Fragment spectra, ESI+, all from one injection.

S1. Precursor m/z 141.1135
42.0347:100[C2H4N+ (loss of C4H9N3)] 112.0877:25[C5H10N3+ (loss of CH3N)] 85.0767:20[C4H9N2+ (loss of C2H4N2)] 141.1136:11[precursor] 58.0650:10[C3H8N+ (loss of C3H5N3)] 77.0396:9 98.0680:8 44.0506:8[C2H6N+ (loss of C4H7N3)] 71.0602:8[C3H7N2+ (loss of C3H6N2)] 84.0815:4 42.0647:3
Best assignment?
[M+H]+, C6H12N4, C1N2CN3CN1CN(C2)C3, Methenamine [level 2]. It comes off at 1833 s.

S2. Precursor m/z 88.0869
57.0454:100[C2H5N2+ (loss of CH5N)] 46.0661:38[C2H8N+ (loss of CH2N2)] 71.0610:30[C3H7N2+ (loss of NH3)] 56.0381:15 59.9896:13 88.0841:4 43.0269:4 55.0287:3 44.0488:2 56.0534:2
What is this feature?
Tentative composition C3H10N3+. It comes off at 2403 s.

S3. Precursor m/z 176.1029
71.0504:100[C4H7O+ (loss of C2H7N3O2)] 130.0979:49[C5H12N3O+ (loss of CH2O2)] 43.0538:19[C3H7+ (loss of C3H7N3O3)] 70.0655:16[C4H8N+ (loss of C2H6N2O3)] 176.1031:11[precursor] 41.0401:10[C3H5+ (loss of C3H9N3O3)] 73.0648:9[C4H9O+ (loss of C2H5N3O2)] 134.0823:8[C5H12NO3+ (loss of CH2N2)] 60.0502:6 130.1299:3 71.0813:3
Annotation?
Likely formula C6H13N3O3 ([M+H]+, ion C6H14N3O3+). It comes off at 1835 s.
Chance of each structure for C6H13N3O3 [M+H]+: 35% 5-Guanidino-2-hydroxypentanoic acid, N=C(N)NCCCC(O)C(=O)O; 65% not listed

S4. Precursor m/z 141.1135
42.0350:100[C2H4N+ (loss of C4H9N3)] 112.0866:36[C5H10N3+ (loss of CH3N)] 44.0495:16[C2H6N+ (loss of C4H7N3)] 71.0598:11[C3H7N2+ (loss of C3H6N2)] 85.0771:9[C4H9N2+ (loss of C2H4N2)] 57.0508:9 54.0349:9 97.9332:6 141.1130:6[precursor] 42.0640:2
What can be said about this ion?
[M+H]+ of C6H12N4. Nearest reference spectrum Methenamine, C1N2CN3CN1CN(C2)C3; the fit is partial, so an isomer is as likely. It comes off at 5023 s.

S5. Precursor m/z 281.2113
57.0684:100[C4H9+] 81.0684:90[C6H9+] 71.0835:85 43.0536:62[C3H7+] 85.0985:40 109.0635:19[C7H9O+ (loss of C10H20O2)] 79.0539:8[C6H7+] 155.0661:7 41.0368:6 127.0742:5[C7H11O2+ (loss of C10H18O)] 99.0780:3 55.0525:3 245.1564:2
Identity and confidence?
Ion formula C17H29O3+; adduct and structure open. It comes off at 1831 s.

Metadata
Organism or sample type: Homo sapiens
Acquired on: 6545 Q-TOF LC/MS
Sample: gradient duration: 120 min; dose: 10 uL injection
Project: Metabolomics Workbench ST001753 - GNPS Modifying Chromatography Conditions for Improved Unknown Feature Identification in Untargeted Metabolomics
